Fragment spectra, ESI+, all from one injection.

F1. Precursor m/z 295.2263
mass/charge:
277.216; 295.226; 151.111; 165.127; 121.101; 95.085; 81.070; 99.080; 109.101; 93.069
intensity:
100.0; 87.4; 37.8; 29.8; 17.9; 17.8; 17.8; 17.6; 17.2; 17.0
The ion is C18H31O3+. Estimated probability 1.00. Observed at 891 s.
Fragment ions: 81.070 C6H9+; 93.069 C7H9+; 95.085 C7H11+; 99.080 C6H11O+; 109.101 C8H13+; 121.101 C9H13+; 151.111 C10H15O+; 165.127 C11H17O+; 277.216 C18H29O2+ (loss of H2O); 295.226 precursor

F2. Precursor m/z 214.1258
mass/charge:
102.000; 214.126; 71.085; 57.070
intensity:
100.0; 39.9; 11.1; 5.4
C11H19NOS, seen as [M+H]+; assigned to Octhilinone, CCCCCCCCn1sccc1=O. Estimated probability 0.97. Observed at 910 s.
Fragment ions: 57.070 C4H9+ (piece *CCCC); 71.085 C5H11+ (piece *CCCCC); 102.000 C3H4NOS+; 214.126 precursor
Possible structures for C11H19NOS [M+H]+ (probability): 0.97 Octhilinone, CCCCCCCCn1sccc1=O; 0.03 not listed

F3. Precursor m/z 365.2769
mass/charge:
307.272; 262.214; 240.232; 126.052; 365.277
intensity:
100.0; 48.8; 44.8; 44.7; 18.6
[M+Na]+ of C19H38N2O3: Lauramidopropyl betaine, CCCCCCCCCCCC(=O)NCCC[N+](C)(C)CC(=O)[O-], or an isomer much like it. Likely class: Carboxylic acids and derivatives. Estimated probability 0.94. Observed at 827 s.
Fragment ions: 126.052 C4H9NNaO2+; 240.232 C15H30NO+; 262.214 C15H29NNaO+; 307.272 C17H36N2NaO+ (loss of C2H2O2); 365.277 precursor
Possible structures for C19H38N2O3 [M+Na]+ (probability): 0.94 Lauramidopropyl betaine, CCCCCCCCCCCC(=O)NCCC[N+](C)(C)CC(=O)[O-]; 0.06 not listed

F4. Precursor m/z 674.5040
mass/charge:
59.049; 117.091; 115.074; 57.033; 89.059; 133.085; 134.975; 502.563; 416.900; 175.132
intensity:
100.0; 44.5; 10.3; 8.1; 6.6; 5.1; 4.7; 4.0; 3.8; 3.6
C33H68O12, seen as [M+NH4]+; assigned to PPG (11), CC(O)COC(C)COC(C)COC(C)COC(C)COC(C)COC(C)COC(C)COC(C)COC(C)COC(C)CO. Likely class: Organooxygen compounds. Estimated probability 0.91. Observed at 982 s.
Fragment ions: 57.033 C3H5O+; 59.049 C3H7O+; 89.059 C4H9O2+ (piece *COC(C)CO); 115.074 C6H11O2+; 117.091 C6H13O2+; 133.085 C6H13O3+
Possible structures for C33H68O12 [M+NH4]+ (probability): 0.91 PPG (11), CC(O)COC(C)COC(C)COC(C)COC(C)COC(C)COC(C)COC(C)COC(C)COC(C)COC(C)CO; 0.09 not listed

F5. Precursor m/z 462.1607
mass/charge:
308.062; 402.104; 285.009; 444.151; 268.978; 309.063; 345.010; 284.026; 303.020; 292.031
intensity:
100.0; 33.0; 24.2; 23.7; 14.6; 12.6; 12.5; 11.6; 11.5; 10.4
No annotation. Observed at 869 s.

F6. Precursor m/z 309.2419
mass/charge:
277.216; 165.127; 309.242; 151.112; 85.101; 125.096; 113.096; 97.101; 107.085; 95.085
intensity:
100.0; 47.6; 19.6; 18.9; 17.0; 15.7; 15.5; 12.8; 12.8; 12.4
The ion is C19H33O3+. Likely class: Fatty Acyls. Estimated probability 1.00. Observed at 984 s.
Fragment ions: 85.101 C6H13+; 95.085 C7H11+; 97.101 C7H13+; 107.085 C8H11+; 113.096 C7H13O+; 125.096 C8H13O+; 151.112 C10H15O+; 165.127 C11H17O+; 277.216 C18H29O2+ (loss of CH4O); 309.242 precursor

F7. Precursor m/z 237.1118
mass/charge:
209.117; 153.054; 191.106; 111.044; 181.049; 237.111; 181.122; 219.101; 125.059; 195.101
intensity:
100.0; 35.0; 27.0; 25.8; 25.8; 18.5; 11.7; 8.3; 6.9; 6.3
The ion is C13H17O4+. Estimated probability 0.99. Observed at 898 s.
Fragment ions: 111.044 C6H7O2+; 125.059 C7H9O2+; 153.054 C8H9O3+ (loss of C5H8O); 181.049 C9H9O4+ (loss of C4H8); 181.122 C11H17O2+ (loss of C2O2); 191.106 C12H15O2+ (loss of CH2O2); 195.101 C11H15O3+ (loss of C2H2O); 209.117 C12H17O3+ (loss of CO); 219.101 C13H15O3+ (loss of H2O); 237.111 precursor
Possible structures for C13H16O4 [M+H]+ (probability): 0.10 CC1(C)CC(=O)C2=C(C1)OC1OC(=O)CC21C; 0.06 CC1(C)CC(=O)C2=C(C1)OC1(CCC(=O)O1)C2; 0.84 not listed

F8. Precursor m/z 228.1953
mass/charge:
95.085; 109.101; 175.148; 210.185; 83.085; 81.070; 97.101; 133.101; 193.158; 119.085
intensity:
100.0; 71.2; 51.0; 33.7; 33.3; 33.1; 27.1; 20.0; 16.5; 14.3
The ion is C13H26NO2+. Likely class: Fatty Acyls. Estimated probability 1.00. Observed at 920 s.
Fragment ions: 81.070 C6H9+; 83.085 C6H11+; 95.085 C7H11+; 97.101 C7H13+; 109.101 C8H13+; 119.085 C9H11+; 133.101 C10H13+ (loss of C3H13NO2); 175.148 C13H19+ (loss of 2 H2O + NH3); 193.158 C13H21O+ (loss of H2O + NH3); 210.185 C13H24NO+ (loss of H2O)

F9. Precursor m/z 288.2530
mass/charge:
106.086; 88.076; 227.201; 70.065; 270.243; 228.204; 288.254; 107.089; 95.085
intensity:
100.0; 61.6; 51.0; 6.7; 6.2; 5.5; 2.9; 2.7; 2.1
Level 2: Lauryl diethanolamide | C16H33NO3 | [M+H]+ | CCCCCCCCCCCC(=O)N(CCO)CCO Chain isomers are possible. (Fatty Acyls). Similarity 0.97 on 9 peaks. Observed at 985 s.
Fragment ions: 70.065 C4H8N+; 88.076 C4H10NO+; 95.085 C7H11+; 106.086 C4H12NO2+; 227.201 C14H27O2+ (loss of C2H7NO); 270.243 C16H32NO2+ (loss of H2O); 288.254 precursor

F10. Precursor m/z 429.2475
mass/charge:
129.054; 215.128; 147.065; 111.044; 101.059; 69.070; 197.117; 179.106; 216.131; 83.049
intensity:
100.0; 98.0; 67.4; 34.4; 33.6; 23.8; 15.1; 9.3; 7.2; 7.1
The ion is C22H37O8+. Estimated probability 0.99. Observed at 956 s.
Fragment ions: 69.070 C5H9+; 83.049 C5H7O+; 101.059 C5H9O2+; 111.044 C6H7O2+; 129.054 C6H9O3+; 147.065 C6H11O4+; 179.106 C11H15O2+; 197.117 C11H17O3+; 215.128 C11H19O4+

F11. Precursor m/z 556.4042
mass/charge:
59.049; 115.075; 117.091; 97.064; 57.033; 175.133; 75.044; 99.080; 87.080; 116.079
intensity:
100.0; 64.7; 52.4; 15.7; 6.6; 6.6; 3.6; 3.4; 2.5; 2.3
Likely formula C27H54O10 ([M+NH4]+, ion C27H58NO10+). Likely class: Organooxygen compounds. Estimated probability 0.95. Observed at 882 s.
Fragment ions: 57.033 C3H5O+; 59.049 C3H7O+; 97.064 C6H9O+; 115.075 C6H11O2+; 117.091 C6H13O2+; 175.133 C9H19O3+
Possible structures for C27H54O10 [M+NH4]+ (probability): 0.11 CC(O)COC(C)COC(C)COC(C)COC(C)COC(C)COC(C)COC(C)COCC1CO1 (in silico); 0.03 CC(CO)OCC(C)OCC(C)OCC(C)OCC(C)OCC(C)OCC(C)OCC(C)OCC1CO1 (in silico); 0.86 not listed

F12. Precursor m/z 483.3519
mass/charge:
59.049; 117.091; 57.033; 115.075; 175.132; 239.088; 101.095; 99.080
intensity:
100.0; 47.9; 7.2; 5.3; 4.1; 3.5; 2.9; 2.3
Neutral formula C24H50O9 ([M+H]+); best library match PPG (8), SMILES C(C)(COC(C)COC(C)COC(C)COC(C)CO)OCC(C)OCC(C)OCC(C)O. Compound class: Organic oxygen compounds > Organooxygen compounds. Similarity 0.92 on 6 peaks. Observed at 763 s.
Fragment ions: 57.033 C3H5O+; 59.049 C3H7O+; 99.080 C6H11O+; 101.095 C6H13O+; 115.075 C6H11O2+; 117.091 C6H13O2+; 175.132 C9H19O3+

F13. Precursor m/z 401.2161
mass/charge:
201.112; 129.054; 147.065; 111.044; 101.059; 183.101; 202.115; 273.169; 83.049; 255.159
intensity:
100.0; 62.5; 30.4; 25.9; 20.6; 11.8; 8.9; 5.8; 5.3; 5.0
The ion is C20H33O8+. Likely class: Carboxylic acids and derivatives. Estimated probability 1.00. Observed at 757 s.
Fragment ions: 83.049 C5H7O+; 101.059 C5H9O2+; 111.044 C6H7O2+; 129.054 C6H9O3+; 147.065 C6H11O4+; 183.101 C10H15O3+; 201.112 C10H17O4+; 255.159 C14H23O4+; 273.169 C14H25O5+

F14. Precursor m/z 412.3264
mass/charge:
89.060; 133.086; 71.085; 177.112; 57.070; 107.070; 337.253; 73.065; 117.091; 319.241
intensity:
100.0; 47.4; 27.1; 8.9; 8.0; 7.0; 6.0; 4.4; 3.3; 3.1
Likely formula C20H42O7 ([M+NH4]+, ion C20H46NO7+). Likely class: Organooxygen compounds. Estimated probability 0.98. Observed at 971 s.
Fragment ions: 57.070 C4H9+; 71.085 C5H11+; 73.065 C4H9O+; 89.060 C4H9O2+; 107.070 C4H11O3+; 133.086 C6H13O3+; 177.112 C8H17O4+
Possible structures for C20H42O7 [M+NH4]+ (probability): 0.47 CCCCCCCCOCCOCCOCCOCCOCCOCCO; 0.04 CCCCC(CC)COCCOCCOCCOCCOCCOCCO; 0.49 not listed

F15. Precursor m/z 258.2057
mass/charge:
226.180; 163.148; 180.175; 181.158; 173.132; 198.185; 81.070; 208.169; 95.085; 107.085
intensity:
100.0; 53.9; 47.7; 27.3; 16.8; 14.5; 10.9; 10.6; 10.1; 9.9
Likely formula C14H27NO3 ([M+H]+, ion C14H28NO3+). Likely class: Fatty Acyls. Estimated probability 0.99. Observed at 887 s.
Fragment ions: 81.070 C6H9+; 95.085 C7H11+; 107.085 C8H11+; 163.148 C12H19+ (loss of C2H9NO3); 173.132 C13H17+ (loss of CH11NO3); 180.175 C12H22N+ (loss of C2H6O3); 181.158 C12H21O+ (loss of C2H7NO2); 198.185 C12H24NO+ (loss of C2H4O2); 208.169 C13H22NO+ (loss of CH6O2); 226.180 C13H24NO2+ (loss of CH4O)
Possible structures for C14H27NO3 [M+H]+ (probability): 0.09 COC(=O)CCCCCCCCCCCC(N)=O (in silico); 0.03 14-amino-14-oxotetradecanoic acid, NC(=O)CCCCCCCCCCCCC(=O)O (in silico); 0.88 not listed

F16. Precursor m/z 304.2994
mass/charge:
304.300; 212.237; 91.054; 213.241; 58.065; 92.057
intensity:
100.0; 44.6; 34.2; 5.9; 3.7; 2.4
[M]+ of C21H38N: Benzododecinium, CCCCCCCCCCCC[N+](C)(C)Cc1ccccc1, or an isomer much like it. Likely class: Benzene and substituted derivatives. Estimated probability 0.94. Observed at 930 s.
Fragment ions: 58.065 C3H8N+; 91.054 C7H7+; 212.237 C14H30N+ (loss of C7H8); 304.300 precursor
Possible structures for C21H38N [M]+ (probability): 0.94 Benzododecinium, CCCCCCCCCCCC[N+](C)(C)Cc1ccccc1; 0.06 not listed

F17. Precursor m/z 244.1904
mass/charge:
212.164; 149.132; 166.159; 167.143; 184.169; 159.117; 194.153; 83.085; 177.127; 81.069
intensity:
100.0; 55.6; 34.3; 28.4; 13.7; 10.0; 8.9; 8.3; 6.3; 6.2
Likely formula C13H25NO3 ([M+H]+, ion C13H26NO3+). Likely class: Fatty Acyls. Estimated probability 1.00. Observed at 798 s.
Fragment ions: 81.069 C6H9+; 83.085 C6H11+; 149.132 C11H17+ (loss of C2H9NO3); 159.117 C12H15+ (loss of CH11NO3); 166.159 C11H20N+ (loss of C2H6O3); 167.143 C11H19O+ (loss of C2H7NO2); 177.127 C12H17O+ (loss of CH9NO2); 184.169 C11H22NO+ (loss of C2H4O2); 194.153 C12H20NO+ (loss of CH6O2); 212.164 C12H22NO2+ (loss of CH4O)

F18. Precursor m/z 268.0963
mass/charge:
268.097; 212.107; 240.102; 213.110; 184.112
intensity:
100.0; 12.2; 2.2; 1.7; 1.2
The ion is C16H14NO3+. Likely class: Coumarins and derivatives. Estimated probability 0.99. Observed at 937 s.
Fragment ions: 184.112 C13H14N+ (loss of C3O3); 212.107 C14H14NO+ (loss of C2O2); 240.102 C15H14NO2+ (loss of CO); 268.097 precursor
Possible structures for C16H15NO4 [M+H-H2O]+ (probability): 0.30 Coumarin 343, O=C(O)c1cc2cc3c4c(c2oc1=O)CCCN4CCC3; 0.70 not listed

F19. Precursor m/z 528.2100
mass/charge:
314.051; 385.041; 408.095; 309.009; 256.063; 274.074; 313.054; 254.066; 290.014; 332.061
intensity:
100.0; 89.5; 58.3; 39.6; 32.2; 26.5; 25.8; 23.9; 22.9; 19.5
No confident match or formula. Observed at 749 s.

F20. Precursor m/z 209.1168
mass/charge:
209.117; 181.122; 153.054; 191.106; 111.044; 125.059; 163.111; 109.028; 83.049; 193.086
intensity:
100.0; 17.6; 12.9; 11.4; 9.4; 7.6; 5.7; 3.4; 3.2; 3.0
The ion is C12H17O3+. Estimated probability 1.00. Observed at 897 s.
Fragment ions: 83.049 C5H7O+; 109.028 C6H5O2+; 111.044 C6H7O2+ (loss of C6H10O); 125.059 C7H9O2+ (loss of C5H8O); 153.054 C8H9O3+ (loss of C4H8); 163.111 C11H15O+ (loss of CH2O2); 181.122 C11H17O2+ (loss of CO); 191.106 C12H15O2+ (loss of H2O); 193.086 C11H13O3+ (loss of CH4); 209.117 precursor

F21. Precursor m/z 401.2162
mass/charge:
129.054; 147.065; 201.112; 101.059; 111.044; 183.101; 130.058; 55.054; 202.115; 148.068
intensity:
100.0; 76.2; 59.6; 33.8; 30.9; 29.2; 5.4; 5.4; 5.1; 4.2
The ion is C20H33O8+. Likely class: Carboxylic acids and derivatives. Estimated probability 1.00. Observed at 717 s.
Fragment ions: 55.054 C4H7+; 101.059 C5H9O2+; 111.044 C6H7O2+; 129.054 C6H9O3+; 147.065 C6H11O4+; 183.101 C10H15O3+; 201.112 C10H17O4+

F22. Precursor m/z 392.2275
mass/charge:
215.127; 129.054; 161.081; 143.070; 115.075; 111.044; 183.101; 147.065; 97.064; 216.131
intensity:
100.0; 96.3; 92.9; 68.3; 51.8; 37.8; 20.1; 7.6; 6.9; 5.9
Likely formula C18H30O8 ([M+NH4]+, ion C18H34NO8+). Estimated probability 0.99. Observed at 942 s.
Fragment ions: 97.064 C6H9O+; 111.044 C6H7O2+; 115.075 C6H11O2+; 129.054 C6H9O3+; 143.070 C7H11O3+; 147.065 C6H11O4+; 161.081 C7H13O4+; 183.101 C10H15O3+; 215.127 C11H19O4+
Possible structures for C18H30O8 [M+NH4]+ (probability): 0.31 COC(=O)CCCCC(=O)OCCCCOC(=O)CCCCC(=O)OC; 0.69 not listed

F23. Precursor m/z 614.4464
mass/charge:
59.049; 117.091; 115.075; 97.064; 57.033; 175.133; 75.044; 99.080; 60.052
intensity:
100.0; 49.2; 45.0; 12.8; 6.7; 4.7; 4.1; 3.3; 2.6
Likely formula C30H60O11 ([M+NH4]+, ion C30H64NO11+). Likely class: Organooxygen compounds. Estimated probability 0.95. Observed at 957 s.
Fragment ions: 57.033 C3H5O+; 59.049 C3H7O+; 75.044 C3H7O2+; 97.064 C6H9O+; 115.075 C6H11O2+; 117.091 C6H13O2+; 175.133 C9H19O3+
Possible structures for C30H60O11 [M+NH4]+ (probability): 0.16 CC(O)COC(C)COC(C)COC(C)COC(C)COC(C)COC(C)COC(C)COC(C)COCC1CO1 (in silico); 0.06 CC(CO)OCC(C)OCC(C)OCC(C)OCC(C)OCC(C)OCC(C)OCC(C)OCC(C)OCC1CO1 (in silico); 0.78 not listed

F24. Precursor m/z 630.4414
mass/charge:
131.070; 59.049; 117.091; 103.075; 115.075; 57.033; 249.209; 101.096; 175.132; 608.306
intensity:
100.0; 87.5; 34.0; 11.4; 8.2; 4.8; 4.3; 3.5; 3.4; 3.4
Likely formula C30H60O12 ([M+NH4]+, ion C30H64NO12+). Estimated probability 0.94. Observed at 925 s.
Fragment ions: 57.033 C3H5O+; 59.049 C3H7O+; 103.075 C5H11O2+; 115.075 C6H11O2+; 117.091 C6H13O2+; 131.070 C6H11O3+
Possible structures for C30H60O12 [M+NH4]+ (probability): 0.11 CC(O)COC(C)COC(C)COC(C)COC(C)COC(C)COC(C)COC(C)COC(C)COC(C)C(=O)O (in silico); 0.04 CC(O)COC(C)COC(C)COC(C)COC(C)COC(C)COC(C)COC(C)COC(C)COCCC(=O)O; 0.85 not listed

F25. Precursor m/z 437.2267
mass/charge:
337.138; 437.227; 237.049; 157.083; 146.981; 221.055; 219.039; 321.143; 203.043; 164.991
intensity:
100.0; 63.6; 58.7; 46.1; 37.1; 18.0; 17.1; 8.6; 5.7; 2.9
Likely formula C18H39O8P ([M+Na]+, ion C18H39NaO8P+). Likely class: Organic phosphoric acids and derivatives. Estimated probability 0.97. Observed at 948 s.
Fragment ions: 146.981 C2H5NaO4P+; 157.083 C6H14NaO3+; 203.043 C6H13NaO4P+; 219.039 C6H13NaO5P+; 221.055 C6H15NaO5P+; 237.049 C6H15NaO6P+; 321.143 C12H27NaO6P+; 337.138 C12H27NaO7P+; 437.227 precursor
Possible structures for C18H39O8P [M+Na]+ (probability): 0.36 bis(2-butoxyethyl) 2-(4-hydroxybutoxy)ethyl phosphate, CCCCOCCOP(=O)(OCCOCCCC)OCCOCCCCO; 0.25 bis(2-butoxyethyl) 2-(3-hydroxybutoxy)ethyl phosphate, CCCCOCCOP(=O)(OCCOCCCC)OCCOCCC(C)O; 0.04 bis(2-butoxyethyl) 2-(2-hydroxybutoxy)ethyl phosphate, CCCCOCCOP(=O)(OCCOCCCC)OCCOCC(O)CC (in silico); 0.35 not listed

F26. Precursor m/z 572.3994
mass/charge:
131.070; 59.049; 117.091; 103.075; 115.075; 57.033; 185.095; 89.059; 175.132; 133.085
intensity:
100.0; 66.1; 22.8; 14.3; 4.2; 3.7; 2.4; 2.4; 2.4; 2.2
Likely formula C27H54O11 ([M+NH4]+, ion C27H58NO11+). Estimated probability 0.98. Observed at 859 s.
Fragment ions: 59.049 C3H7O+; 103.075 C5H11O2+; 115.075 C6H11O2+; 117.091 C6H13O2+; 131.070 C6H11O3+
Possible structures for C27H54O11 [M+NH4]+ (probability): 0.10 CC(O)COC(C)COC(C)COC(C)COC(C)COC(C)COC(C)COC(C)COC(C)C(=O)O (in silico); 0.08 CC(O)COC(C)COC(C)COC(C)C(=O)OC(C)COC(C)COC(C)COC(C)COC(C)CO; 0.07 CC(O)COC(C)COC(C)COC(C)COC(C)COC(C)COC(C)COC(C)COCCC(=O)O; 0.75 not listed

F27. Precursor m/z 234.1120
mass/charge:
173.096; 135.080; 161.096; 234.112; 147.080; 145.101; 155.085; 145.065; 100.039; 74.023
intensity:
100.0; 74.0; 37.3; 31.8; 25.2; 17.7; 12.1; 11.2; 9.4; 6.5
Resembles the [M+H]+ spectrum of Metaxalone (Cc1cc(C)cc(OCC2CNC(=O)O2)c1, m/z 222.1125); the precursor differs by +C. That gives C13H15NO3 ([M+H]+). Treat the relationship as a lead only. Observed at 785 s.
Fragment ions: 74.023 C2H4NO2+; 100.039 C4H6NO2+; 135.080 C9H11O+ (loss of C4H5NO2); 145.065 C10H9O+ (loss of C3H7NO2); 145.101 C11H13+ (loss of C2H3NO3); 147.080 C10H11O+ (loss of C3H5NO2); 155.085 C12H11+ (loss of CH5NO3); 161.096 C11H13O+ (loss of C2H3NO2); 173.096 C12H13O+ (loss of CH3NO2); 234.112 precursor

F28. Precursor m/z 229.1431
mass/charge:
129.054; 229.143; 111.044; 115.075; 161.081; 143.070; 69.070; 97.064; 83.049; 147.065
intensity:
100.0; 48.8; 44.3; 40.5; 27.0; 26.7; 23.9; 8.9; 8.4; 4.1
The ion is C12H21O4+. Estimated probability 0.99. Observed at 849 s.
Fragment ions: 69.070 C5H9+; 83.049 C5H7O+; 97.064 C6H9O+; 111.044 C6H7O2+; 115.075 C6H11O2+; 129.054 C6H9O3+; 143.070 C7H11O3+ (loss of C5H10O); 147.065 C6H11O4+ (loss of C6H10); 161.081 C7H13O4+ (loss of C5H8); 229.143 precursor

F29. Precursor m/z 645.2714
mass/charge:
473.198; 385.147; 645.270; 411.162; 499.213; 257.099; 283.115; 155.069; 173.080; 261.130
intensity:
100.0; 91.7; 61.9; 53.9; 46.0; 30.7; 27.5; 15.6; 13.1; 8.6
No annotation. Observed at 734 s.

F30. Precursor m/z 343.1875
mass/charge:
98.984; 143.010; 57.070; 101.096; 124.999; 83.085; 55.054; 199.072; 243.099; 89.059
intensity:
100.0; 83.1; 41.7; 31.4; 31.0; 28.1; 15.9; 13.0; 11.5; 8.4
Likely formula C14H31O7P ([M+H]+, ion C14H32O7P+). Likely class: Organic phosphoric acids and derivatives. Estimated probability 0.97. Observed at 791 s.
Fragment ions: 55.054 C4H7+; 57.070 C4H9+; 83.085 C6H11+; 89.059 C4H9O2+; 98.984 H4O4P+; 101.096 C6H13O+; 124.999 C2H6O4P+; 143.010 C2H8O5P+; 199.072 C6H16O5P+; 243.099 C8H20O6P+
Possible structures for C14H31O7P [M+H]+ (probability): 0.30 bis(2-butoxyethyl) 2-hydroxyethyl phosphate, CCCCOCCOP(=O)(OCCO)OCCOCCCC; 0.11 CCCCOCCOCCOP(=O)(O)OCCOCCCC (in silico); 0.59 not listed

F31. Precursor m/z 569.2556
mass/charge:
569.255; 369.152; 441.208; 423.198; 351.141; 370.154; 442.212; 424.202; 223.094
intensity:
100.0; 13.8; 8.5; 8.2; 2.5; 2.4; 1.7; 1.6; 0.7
Likely formula C26H42O12 ([M+Na]+, ion C26H42NaO12+). Likely class: Carboxylic acids and derivatives. Estimated probability 0.98. Observed at 876 s.
Fragment ions: 223.094 C10H16NaO4+; 351.141 C16H24NaO7+; 369.152 C16H26NaO8+; 423.198 C20H32NaO8+; 441.208 C20H34NaO9+; 569.255 precursor

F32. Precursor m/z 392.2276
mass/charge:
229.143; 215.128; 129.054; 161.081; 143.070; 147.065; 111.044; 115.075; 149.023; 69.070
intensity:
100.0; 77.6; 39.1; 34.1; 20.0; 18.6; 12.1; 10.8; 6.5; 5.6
Likely formula C18H30O8 ([M+NH4]+, ion C18H34NO8+). Likely class: Carboxylic acids and derivatives. Estimated probability 1.00. Observed at 849 s.
Fragment ions: 69.070 C5H9+; 111.044 C6H7O2+; 115.075 C6H11O2+; 129.054 C6H9O3+; 143.070 C7H11O3+; 147.065 C6H11O4+; 149.023 C8H5O3+; 161.081 C7H13O4+; 215.128 C11H19O4+; 229.143 C12H21O4+
Possible structures for C18H30O8 [M+NH4]+ (probability): 0.15 CC(C)(COC(=O)CCCCCC(=O)O)COC(=O)CCCCC(=O)O (in silico); 0.85 not listed

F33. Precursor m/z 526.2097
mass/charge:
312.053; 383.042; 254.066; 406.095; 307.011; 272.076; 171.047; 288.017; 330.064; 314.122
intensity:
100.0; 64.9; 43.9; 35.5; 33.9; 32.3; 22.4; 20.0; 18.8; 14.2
No confident match or formula. Observed at 745 s.

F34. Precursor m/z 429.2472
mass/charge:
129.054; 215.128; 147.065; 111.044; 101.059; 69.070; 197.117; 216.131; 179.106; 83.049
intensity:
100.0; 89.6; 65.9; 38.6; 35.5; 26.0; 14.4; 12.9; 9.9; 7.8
The ion is C22H37O8+. Estimated probability 0.99. Observed at 879 s.
Fragment ions: 69.070 C5H9+; 83.049 C5H7O+; 101.059 C5H9O2+; 111.044 C6H7O2+; 129.054 C6H9O3+; 147.065 C6H11O4+; 179.106 C11H15O2+; 197.117 C11H17O3+; 215.128 C11H19O4+

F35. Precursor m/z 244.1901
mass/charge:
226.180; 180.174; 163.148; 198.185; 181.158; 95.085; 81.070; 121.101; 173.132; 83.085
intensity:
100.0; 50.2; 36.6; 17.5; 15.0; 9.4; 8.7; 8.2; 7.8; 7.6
Likely formula C13H25NO3 ([M+H]+, ion C13H26NO3+). Likely class: Fatty Acyls. Estimated probability 0.98. Observed at 709 s.
Fragment ions: 81.070 C6H9+; 83.085 C6H11+; 95.085 C7H11+; 121.101 C9H13+; 163.148 C12H19+ (loss of CH7NO3); 173.132 C13H17+ (loss of H9NO3); 180.174 C12H22N+ (loss of CH2O2 + H2O); 181.158 C12H21O+ (loss of CH5NO2); 198.185 C12H24NO+ (loss of CH2O2); 226.180 C13H24NO2+ (loss of H2O)
Possible structures for C13H25NO3 [M+H]+ (probability): 0.21 13-amino-13-oxotridecanoic acid, NC(=O)CCCCCCCCCCCC(=O)O (in silico); 0.79 not listed

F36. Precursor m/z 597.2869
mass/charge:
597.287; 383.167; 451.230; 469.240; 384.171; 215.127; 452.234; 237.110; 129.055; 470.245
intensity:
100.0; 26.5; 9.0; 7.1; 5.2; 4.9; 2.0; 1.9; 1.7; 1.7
Likely formula C28H46O12 ([M+Na]+, ion C28H46NaO12+). Likely class: Carboxylic acids and derivatives. Estimated probability 0.99. Observed at 994 s.
Fragment ions: 129.055 C6H9O3+; 215.127 C11H19O4+; 237.110 C11H18NaO4+; 383.167 C17H28NaO8+; 451.230 C22H36NaO8+; 469.240 C22H38NaO9+; 597.287 precursor
Possible structures for C28H46O12 [M+Na]+ (probability): 0.14 CC(C)(COC(=O)CCCCC(=O)O)COC(=O)CCCCC(=O)OCC(C)(C)COC(=O)CCCCC(=O)O (in silico); 0.04 CCC(COC(=O)CCCCC(=O)O)COC(=O)CCCCC(=O)OCC(CC)COC(=O)CCCCC(=O)O (in silico); 0.82 not listed

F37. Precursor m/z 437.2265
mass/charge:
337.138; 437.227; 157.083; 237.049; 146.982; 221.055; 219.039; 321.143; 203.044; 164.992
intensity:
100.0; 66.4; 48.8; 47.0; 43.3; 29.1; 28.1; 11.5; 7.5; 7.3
Likely formula C18H39O8P ([M+Na]+, ion C18H39NaO8P+). Likely class: Organic phosphoric acids and derivatives. Estimated probability 0.97. Observed at 895 s.
Fragment ions: 146.982 C2H5NaO4P+; 157.083 C6H14NaO3+; 164.992 C2H7NaO5P+; 203.044 C6H13NaO4P+; 219.039 C6H13NaO5P+; 221.055 C6H15NaO5P+; 237.049 C6H15NaO6P+; 321.143 C12H27NaO6P+; 337.138 C12H27NaO7P+; 437.227 precursor
Possible structures for C18H39O8P [M+Na]+ (probability): 0.36 bis(2-butoxyethyl) 2-(4-hydroxybutoxy)ethyl phosphate, CCCCOCCOP(=O)(OCCOCCCC)OCCOCCCCO; 0.25 bis(2-butoxyethyl) 2-(3-hydroxybutoxy)ethyl phosphate, CCCCOCCOP(=O)(OCCOCCCC)OCCOCCC(C)O; 0.04 bis(2-butoxyethyl) 2-(2-hydroxybutoxy)ethyl phosphate, CCCCOCCOP(=O)(OCCOCCCC)OCCOCC(O)CC (in silico); 0.35 not listed

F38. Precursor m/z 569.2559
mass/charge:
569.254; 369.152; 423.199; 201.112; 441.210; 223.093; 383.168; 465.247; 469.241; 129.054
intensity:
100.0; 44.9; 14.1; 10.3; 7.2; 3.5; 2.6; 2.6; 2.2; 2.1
Likely formula C26H42O12 ([M+Na]+, ion C26H42NaO12+). Likely class: Carboxylic acids and derivatives. Estimated probability 0.97. Observed at 903 s.
Fragment ions: 129.054 C6H9O3+; 201.112 C10H17O4+; 223.093 C10H16NaO4+; 369.152 C16H26NaO8+; 465.247 C25H37O8+; 569.254 precursor

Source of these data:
MS platform: Q Exactive
Run details: run type: blank
Data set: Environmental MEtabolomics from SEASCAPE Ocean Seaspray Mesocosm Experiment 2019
